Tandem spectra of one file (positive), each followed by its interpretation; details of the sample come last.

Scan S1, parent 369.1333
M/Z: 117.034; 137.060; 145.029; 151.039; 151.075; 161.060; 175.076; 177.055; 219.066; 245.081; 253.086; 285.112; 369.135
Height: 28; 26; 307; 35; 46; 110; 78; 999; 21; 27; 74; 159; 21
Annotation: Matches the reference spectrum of curcumin. Formula C21H20O6, ion [M+H]+, structure COc1cc(C=CC(=O)CC(=O)C=Cc2ccc(O)c(OC)c2)ccc1O. Could also be COc1cc(C=CC(=O)C=C(O)C=Cc2ccc(O)c(OC)c2)ccc1O. Class: Diarylheptanoids. tR 4.1 min.
Assigned peaks: m/z 369.135 precursor; m/z 285.112 C17H17O4+; m/z 253.086 C16H13O3+; m/z 245.081 C14H13O4+; m/z 219.066 C12H11O4+; m/z 177.055 C10H9O3+; m/z 175.076 C11H11O2+; m/z 161.060 C10H9O2+; m/z 151.075 C9H11O2+; m/z 151.039 C8H7O3+; m/z 145.029 C9H5O2+; m/z 137.060 C8H9O2+; m/z 117.034 C8H5O+

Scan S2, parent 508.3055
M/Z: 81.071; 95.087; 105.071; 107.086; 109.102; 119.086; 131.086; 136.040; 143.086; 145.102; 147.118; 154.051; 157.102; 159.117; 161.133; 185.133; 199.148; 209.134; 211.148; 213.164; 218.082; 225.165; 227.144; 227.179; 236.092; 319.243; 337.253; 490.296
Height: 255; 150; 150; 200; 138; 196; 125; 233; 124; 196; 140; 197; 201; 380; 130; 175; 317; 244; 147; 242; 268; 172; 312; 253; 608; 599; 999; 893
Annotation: Composition C31H42NO5+; not identified further. Class: Steroids and steroid derivatives. (p = 0.92). tR 3.9 min.
Assigned peaks: m/z 490.296 C31H40NO4+; m/z 337.253 C24H33O+; m/z 319.243 C24H31+; m/z 236.092 C12H14NO4+; m/z 227.179 C17H23+; m/z 227.144 C16H19O+; m/z 225.165 C17H21+; m/z 218.082 C12H12NO3+; m/z 213.164 C16H21+; m/z 211.148 C16H19+; m/z 209.134 C16H17+; m/z 199.148 C15H19+; m/z 185.133 C14H17+; m/z 161.133 C12H17+; m/z 159.117 C12H15+; m/z 157.102 C12H13+; m/z 154.051 C7H8NO3+; m/z 147.118 C11H15+; m/z 145.102 C11H13+; m/z 143.086 C11H11+; m/z 136.040 C7H6NO2+; m/z 131.086 C10H11+; m/z 119.086 C9H11+; m/z 109.102 C8H13+; m/z 107.086 C8H11+; m/z 105.071 C8H9+; m/z 95.087 C7H11+; m/z 81.071 C6H9+

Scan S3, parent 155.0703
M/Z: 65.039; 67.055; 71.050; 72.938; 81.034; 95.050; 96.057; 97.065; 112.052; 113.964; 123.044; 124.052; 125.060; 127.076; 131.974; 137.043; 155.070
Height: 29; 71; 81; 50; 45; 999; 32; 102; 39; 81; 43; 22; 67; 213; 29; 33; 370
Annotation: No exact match. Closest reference: 3,4-Dimethoxy-5-hydroxybenzaldehyde, COc1cc(C=O)cc(O)c1OC ([M+H]+ 183.0652), shifted by -27.9949 (-CO). 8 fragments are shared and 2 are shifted. Likely C8H10O3, observed as [M+H]+. The link is tentative. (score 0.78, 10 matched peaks). tR 4.2 min.
Assigned peaks: m/z 155.070 precursor; m/z 127.076 C7H11O2+; m/z 123.044 C7H7O2+; m/z 95.050 C6H7O+; m/z 67.055 C5H7+; m/z 65.039 C5H5+

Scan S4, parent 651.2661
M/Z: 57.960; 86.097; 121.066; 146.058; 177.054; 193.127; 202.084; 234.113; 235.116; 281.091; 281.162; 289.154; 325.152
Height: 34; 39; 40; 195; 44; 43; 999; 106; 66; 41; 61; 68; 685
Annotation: No annotation. tR 3.9 min.

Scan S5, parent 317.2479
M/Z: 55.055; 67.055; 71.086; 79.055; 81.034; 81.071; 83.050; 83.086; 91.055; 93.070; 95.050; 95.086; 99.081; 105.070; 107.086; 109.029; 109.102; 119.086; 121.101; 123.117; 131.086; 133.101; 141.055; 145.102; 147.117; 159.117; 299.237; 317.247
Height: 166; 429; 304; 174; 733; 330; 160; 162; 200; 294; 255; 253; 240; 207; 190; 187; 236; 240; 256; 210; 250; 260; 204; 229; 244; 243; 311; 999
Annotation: Composition C21H33O2+; not identified further. (p = 0.96). tR 4.7 min.
Assigned peaks: m/z 317.247 precursor; m/z 299.237 C21H31O+; m/z 159.117 C12H15+; m/z 147.117 C11H15+; m/z 145.102 C11H13+; m/z 133.101 C10H13+; m/z 131.086 C10H11+; m/z 123.117 C9H15+; m/z 121.101 C9H13+; m/z 119.086 C9H11+; m/z 109.102 C8H13+; m/z 109.029 C6H5O2+; m/z 107.086 C8H11+; m/z 105.070 C8H9+; m/z 99.081 C6H11O+; m/z 95.086 C7H11+; m/z 95.050 C6H7O+; m/z 93.070 C7H9+; m/z 91.055 C7H7+; m/z 83.086 C6H11+; m/z 83.050 C5H7O+; m/z 81.071 C6H9+; m/z 81.034 C5H5O+; m/z 79.055 C6H7+; m/z 71.086 C5H11+; m/z 67.055 C5H7+; m/z 55.055 C4H7+

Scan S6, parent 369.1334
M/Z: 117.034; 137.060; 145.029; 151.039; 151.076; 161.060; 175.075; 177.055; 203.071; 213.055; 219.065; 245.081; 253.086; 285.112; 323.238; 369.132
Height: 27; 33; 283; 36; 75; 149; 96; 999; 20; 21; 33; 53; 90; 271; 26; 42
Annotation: Putatively curcumin (C21H20O6, [M+H]+): COc1cc(C=CC(=O)CC(=O)C=Cc2ccc(O)c(OC)c2)ccc1O Alternative with the same formula: COc1cc(C=CC(=O)C=C(O)C=Cc2ccc(O)c(OC)c2)ccc1O. Class: Phenylpropanoids and polyketides > Diarylheptanoids. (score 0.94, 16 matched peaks). tR 4.4 min.
Assigned peaks: m/z 369.132 precursor; m/z 285.112 C17H17O4+; m/z 253.086 C16H13O3+; m/z 245.081 C14H13O4+; m/z 219.065 C12H11O4+; m/z 213.055 C13H9O3+; m/z 203.071 C12H11O3+; m/z 177.055 C10H9O3+; m/z 175.075 C11H11O2+; m/z 161.060 C10H9O2+; m/z 151.076 C9H11O2+; m/z 151.039 C8H7O3+; m/z 145.029 C9H5O2+; m/z 137.060 C8H9O2+; m/z 117.034 C8H5O+

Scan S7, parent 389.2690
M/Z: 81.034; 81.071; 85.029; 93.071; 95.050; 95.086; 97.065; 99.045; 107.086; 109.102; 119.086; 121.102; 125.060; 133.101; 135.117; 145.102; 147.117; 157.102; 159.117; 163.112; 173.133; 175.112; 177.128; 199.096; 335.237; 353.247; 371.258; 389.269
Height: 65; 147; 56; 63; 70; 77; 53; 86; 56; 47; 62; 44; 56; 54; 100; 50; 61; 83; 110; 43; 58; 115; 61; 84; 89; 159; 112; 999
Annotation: Composition C24H37O4+; not identified further. Class: Steroids and steroid derivatives. (p = 1.00). tR 4.4 min.
Assigned peaks: m/z 389.269 precursor; m/z 371.258 C24H35O3+; m/z 353.247 C24H33O2+; m/z 335.237 C24H31O+; m/z 199.096 C10H15O4+; m/z 177.128 C12H17O+; m/z 175.112 C12H15O+; m/z 173.133 C13H17+; m/z 163.112 C11H15O+; m/z 159.117 C12H15+; m/z 157.102 C12H13+; m/z 147.117 C11H15+; m/z 145.102 C11H13+; m/z 135.117 C10H15+; m/z 133.101 C10H13+; m/z 125.060 C7H9O2+; m/z 121.102 C9H13+; m/z 119.086 C9H11+; m/z 109.102 C8H13+; m/z 107.086 C8H11+; m/z 99.045 C5H7O2+; m/z 97.065 C6H9O+; m/z 95.086 C7H11+; m/z 95.050 C6H7O+; m/z 93.071 C7H9+; m/z 85.029 C4H5O2+; m/z 81.071 C6H9+; m/z 81.034 C5H5O+

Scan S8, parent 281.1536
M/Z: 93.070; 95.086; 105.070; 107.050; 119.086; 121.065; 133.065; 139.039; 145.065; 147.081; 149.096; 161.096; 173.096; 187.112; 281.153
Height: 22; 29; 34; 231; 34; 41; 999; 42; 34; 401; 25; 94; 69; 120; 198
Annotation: Composition C19H21O2+; not identified further. (p = 0.98). tR 4.1 min.
Assigned peaks: m/z 281.153 precursor; m/z 187.112 C13H15O+; m/z 173.096 C12H13O+; m/z 161.096 C11H13O+; m/z 147.081 C10H11O+; m/z 133.065 C9H9O+; m/z 121.065 C8H9O+; m/z 107.050 C7H7O+

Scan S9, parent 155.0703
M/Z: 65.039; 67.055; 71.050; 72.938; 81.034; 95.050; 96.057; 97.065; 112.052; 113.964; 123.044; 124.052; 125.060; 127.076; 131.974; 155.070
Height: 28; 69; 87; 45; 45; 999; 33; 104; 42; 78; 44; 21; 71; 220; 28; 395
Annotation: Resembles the [M+H]+ spectrum of 3,4-Dimethoxy-5-hydroxybenzaldehyde (COc1cc(C=O)cc(O)c1OC, m/z 183.0652); the precursor differs by -CO. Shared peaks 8, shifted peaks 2. Formula C8H10O3, [M+H]+. Treat the relationship as a lead only. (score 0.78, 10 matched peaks). tR 4.4 min.
Assigned peaks: m/z 155.070 precursor; m/z 127.076 C7H11O2+; m/z 123.044 C7H7O2+; m/z 95.050 C6H7O+; m/z 67.055 C5H7+; m/z 65.039 C5H5+

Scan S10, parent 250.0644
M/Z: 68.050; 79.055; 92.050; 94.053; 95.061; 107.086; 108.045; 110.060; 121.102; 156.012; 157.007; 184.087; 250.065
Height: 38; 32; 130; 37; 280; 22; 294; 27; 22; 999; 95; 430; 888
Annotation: [M+H]+ of Sulfapyridine (C11H11N3O2S); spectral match. Nc1ccc(S(=O)(=O)Nc2ccccn2)cc1. (Benzenoids > Benzene and substituted derivatives). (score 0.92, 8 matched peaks). tR 4.3 min.
Assigned peaks: m/z 250.065 precursor; m/z 184.087 C11H10N3+; m/z 157.007 C5H5N2O2S+ (piece *S(=O)(=O)Nc1ccccn1); m/z 156.012 C6H6NO2S+ (piece *S(=O)(=O)c1ccc(N)cc1); m/z 108.045 C6H6NO+; m/z 95.061 C5H7N2+ (piece *Nc1ccccn1); m/z 92.050 C6H6N+ (piece *c1ccc(N)cc1)

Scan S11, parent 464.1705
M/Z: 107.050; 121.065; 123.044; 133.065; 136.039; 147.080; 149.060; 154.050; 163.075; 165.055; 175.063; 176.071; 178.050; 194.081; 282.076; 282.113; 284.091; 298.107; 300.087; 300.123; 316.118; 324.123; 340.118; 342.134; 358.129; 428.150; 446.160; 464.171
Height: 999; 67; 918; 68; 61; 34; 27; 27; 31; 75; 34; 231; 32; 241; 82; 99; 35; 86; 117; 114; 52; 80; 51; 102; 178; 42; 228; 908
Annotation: Likely formula C26H25NO7 ([M+H]+, ion C26H26NO7+). (p = 0.75). tR 3.8 min.
Assigned peaks: m/z 464.171 precursor; m/z 446.160 C26H24NO6+; m/z 428.150 C26H22NO5+; m/z 358.129 C19H20NO6+; m/z 342.134 C19H20NO5+; m/z 340.118 C19H18NO5+; m/z 324.123 C19H18NO4+; m/z 316.118 C17H18NO5+; m/z 300.123 C17H18NO4+; m/z 300.087 C16H14NO5+; m/z 282.113 C17H16NO3+; m/z 282.076 C16H12NO4+; m/z 194.081 C10H12NO3+; m/z 176.071 C10H10NO2+; m/z 165.055 C9H9O3+; m/z 136.039 C7H6NO2+; m/z 133.065 C9H9O+; m/z 123.044 C7H7O2+; m/z 121.065 C8H9O+; m/z 107.050 C7H7O+

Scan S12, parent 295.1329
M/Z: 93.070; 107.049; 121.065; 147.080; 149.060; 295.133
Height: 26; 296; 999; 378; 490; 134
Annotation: Composition C19H19O3+; not identified further. (p = 0.94). tR 4.1 min.
Assigned peaks: m/z 295.133 precursor; m/z 149.060 C9H9O2+; m/z 147.080 C10H11O+; m/z 121.065 C8H9O+; m/z 107.049 C7H7O+

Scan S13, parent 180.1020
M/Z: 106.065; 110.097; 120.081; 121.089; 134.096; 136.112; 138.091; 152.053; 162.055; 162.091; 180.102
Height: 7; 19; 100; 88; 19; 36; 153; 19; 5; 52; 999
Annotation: Composition C10H14NO2+; not identified further. (p = 0.99). tR 4.0 min.
Assigned peaks: m/z 180.102 precursor; m/z 162.091 C10H12NO+; m/z 138.091 C8H12NO+; m/z 136.112 C9H14N+; m/z 134.096 C9H12N+; m/z 121.089 C8H11N+•; m/z 120.081 C8H10N+; m/z 110.097 C7H12N+; m/z 106.065 C7H8N+

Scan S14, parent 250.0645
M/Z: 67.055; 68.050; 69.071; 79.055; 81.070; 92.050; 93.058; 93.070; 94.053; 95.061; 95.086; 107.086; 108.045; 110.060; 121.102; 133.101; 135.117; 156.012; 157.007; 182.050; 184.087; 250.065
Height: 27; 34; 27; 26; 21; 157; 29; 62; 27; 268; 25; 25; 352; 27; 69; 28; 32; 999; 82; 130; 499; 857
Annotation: Sulfapyridine, C11H11N3O2S, [M+H]+, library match (level 2). SMILES Nc1ccc(S(=O)(=O)Nc2ccccn2)cc1. Class: Benzenoids > Benzene and substituted derivatives. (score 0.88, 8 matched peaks). tR 3.9 min.
Assigned peaks: m/z 250.065 precursor; m/z 184.087 C11H10N3+; m/z 157.007 C5H5N2O2S+ (piece *S(=O)(=O)Nc1ccccn1); m/z 156.012 C6H6NO2S+ (piece *S(=O)(=O)c1ccc(N)cc1); m/z 108.045 C6H6NO+; m/z 95.061 C5H7N2+ (piece *Nc1ccccn1); m/z 92.050 C6H6N+ (piece *c1ccc(N)cc1)

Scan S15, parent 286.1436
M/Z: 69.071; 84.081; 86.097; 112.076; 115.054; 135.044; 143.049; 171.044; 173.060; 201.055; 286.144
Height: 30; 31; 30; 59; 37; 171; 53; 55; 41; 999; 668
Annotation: [M+H]+, C17H19NO3, O=C(C=CC=Cc1ccc2c(c1)OCO2)N1CCCCC1, Piperine [level 2]. Compound class: Alkaloids and derivatives. tR 4.6 min.
Assigned peaks: m/z 286.144 precursor; m/z 201.055 C12H9O3+ (piece *C(=O)C=CC=Cc1ccc2c(c1)OCO2); m/z 173.060 C11H9O2+ (piece *C=CC=Cc1ccc2c(c1)OCO2); m/z 171.044 C11H7O2+; m/z 143.049 C10H7O+; m/z 135.044 C8H7O2+; m/z 115.054 C9H7+; m/z 112.076 C6H10NO+ (piece *C(=O)N1CCCCC1); m/z 86.097 C5H12N+ (piece *N1CCCCC1); m/z 84.081 C5H10N+ tetrahydropyridinium (piperidine type); m/z 69.071 C5H9+

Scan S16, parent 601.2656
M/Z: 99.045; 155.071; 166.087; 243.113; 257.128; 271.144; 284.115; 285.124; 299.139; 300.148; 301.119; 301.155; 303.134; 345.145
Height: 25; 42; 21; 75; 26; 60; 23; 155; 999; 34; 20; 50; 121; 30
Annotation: Likely formula C33H36N4O7 ([M+H]+, ion C33H37N4O7+). Class: Tetrapyrroles and derivatives. (p = 0.93). tR 3.9 min.
Assigned peaks: m/z 301.155 C17H21N2O3+; m/z 299.139 C17H19N2O3+; m/z 285.124 C16H17N2O3+; m/z 243.113 C14H15N2O2+; m/z 155.071 C8H11O3+

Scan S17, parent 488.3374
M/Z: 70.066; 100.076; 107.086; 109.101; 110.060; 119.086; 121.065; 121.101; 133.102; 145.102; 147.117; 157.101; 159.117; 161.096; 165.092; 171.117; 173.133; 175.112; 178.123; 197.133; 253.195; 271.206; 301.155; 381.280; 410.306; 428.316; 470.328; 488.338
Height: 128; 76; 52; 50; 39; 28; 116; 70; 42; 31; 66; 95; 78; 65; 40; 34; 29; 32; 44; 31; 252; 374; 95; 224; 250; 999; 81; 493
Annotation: Composition C29H46NO5+; not identified further. Class: Steroids and steroid derivatives. (p = 1.00). tR 3.7 min.
Assigned peaks: m/z 488.338 precursor; m/z 470.328 C29H44NO4+; m/z 428.316 C27H42NO3+; m/z 410.306 C27H40NO2+; m/z 381.280 C26H37O2+; m/z 271.206 C19H27O+; m/z 253.195 C19H25+; m/z 178.123 C11H16NO+; m/z 165.092 C10H13O2+; m/z 161.096 C11H13O+; m/z 159.117 C12H15+; m/z 157.101 C12H13+; m/z 147.117 C11H15+; m/z 133.102 C10H13+; m/z 121.101 C9H13+; m/z 121.065 C8H9O+; m/z 109.101 C8H13+; m/z 107.086 C8H11+; m/z 100.076 C5H10NO+; m/z 70.066 C4H8N+

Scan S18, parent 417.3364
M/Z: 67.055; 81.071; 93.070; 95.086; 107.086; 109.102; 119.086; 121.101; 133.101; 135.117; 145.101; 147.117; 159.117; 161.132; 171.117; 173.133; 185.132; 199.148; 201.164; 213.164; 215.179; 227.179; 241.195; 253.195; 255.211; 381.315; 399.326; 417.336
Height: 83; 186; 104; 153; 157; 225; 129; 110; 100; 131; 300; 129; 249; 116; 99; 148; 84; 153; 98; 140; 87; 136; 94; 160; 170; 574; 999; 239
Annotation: Composition C27H45O3+; not identified further. Class: Steroids and steroid derivatives. (p = 1.00). tR 4.3 min.
Assigned peaks: m/z 417.336 precursor; m/z 399.326 C27H43O2+; m/z 381.315 C27H41O+; m/z 255.211 C19H27+; m/z 241.195 C18H25+; m/z 227.179 C17H23+; m/z 215.179 C16H23+; m/z 213.164 C16H21+; m/z 201.164 C15H21+; m/z 199.148 C15H19+; m/z 185.132 C14H17+; m/z 173.133 C13H17+; m/z 171.117 C13H15+; m/z 161.132 C12H17+; m/z 159.117 C12H15+; m/z 147.117 C11H15+; m/z 145.101 C11H13+; m/z 135.117 C10H15+; m/z 133.101 C10H13+; m/z 121.101 C9H13+; m/z 119.086 C9H11+; m/z 109.102 C8H13+; m/z 107.086 C8H11+; m/z 95.086 C7H11+; m/z 93.070 C7H9+; m/z 81.071 C6H9+; m/z 67.055 C5H7+

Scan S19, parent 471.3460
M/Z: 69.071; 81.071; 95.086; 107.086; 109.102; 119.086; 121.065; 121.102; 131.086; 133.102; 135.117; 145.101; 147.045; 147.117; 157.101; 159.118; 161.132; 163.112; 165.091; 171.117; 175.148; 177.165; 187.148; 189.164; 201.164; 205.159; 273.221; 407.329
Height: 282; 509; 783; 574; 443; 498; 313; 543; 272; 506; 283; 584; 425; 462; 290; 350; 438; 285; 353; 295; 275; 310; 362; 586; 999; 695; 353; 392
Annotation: Composition C30H47O4+; not identified further. Class: Prenol lipids. (p = 1.00). tR 4.5 min.
Assigned peaks: m/z 273.221 C19H29O+; m/z 205.159 C14H21O+; m/z 201.164 C15H21+; m/z 189.164 C14H21+; m/z 187.148 C14H19+; m/z 175.148 C13H19+; m/z 171.117 C13H15+; m/z 165.091 C10H13O2+; m/z 163.112 C11H15O+; m/z 161.132 C12H17+; m/z 159.118 C12H15+; m/z 157.101 C12H13+; m/z 147.117 C11H15+; m/z 147.045 C9H7O2+; m/z 145.101 C11H13+; m/z 135.117 C10H15+; m/z 133.102 C10H13+; m/z 131.086 C10H11+; m/z 121.102 C9H13+; m/z 121.065 C8H9O+; m/z 119.086 C9H11+; m/z 109.102 C8H13+; m/z 107.086 C8H11+; m/z 95.086 C7H11+; m/z 81.071 C6H9+; m/z 69.071 C5H9+

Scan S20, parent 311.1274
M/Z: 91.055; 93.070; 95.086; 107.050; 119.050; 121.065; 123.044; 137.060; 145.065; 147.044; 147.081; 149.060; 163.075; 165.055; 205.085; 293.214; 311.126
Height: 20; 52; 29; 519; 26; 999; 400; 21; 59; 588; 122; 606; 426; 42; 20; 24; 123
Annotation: Composition C19H19O4+; not identified further. Class: Diarylheptanoids. (p = 1.00). tR 4.1 min.
Assigned peaks: m/z 311.126 precursor; m/z 165.055 C9H9O3+; m/z 163.075 C10H11O2+; m/z 149.060 C9H9O2+; m/z 147.081 C10H11O+; m/z 147.044 C9H7O2+; m/z 145.065 C10H9O+; m/z 123.044 C7H7O2+; m/z 121.065 C8H9O+; m/z 107.050 C7H7O+; m/z 93.070 C7H9+

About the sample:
Sample origin: Homo sapiens
MS platform: Q Exactive
Run details: extract: methanol-water (1:1); method: C18 reverse phase, ESI positive, Q Exactive; time: visit T1; clinical group: rheumatoid arthritis; treatment: anti-inflammatory diet; material: feces
Title: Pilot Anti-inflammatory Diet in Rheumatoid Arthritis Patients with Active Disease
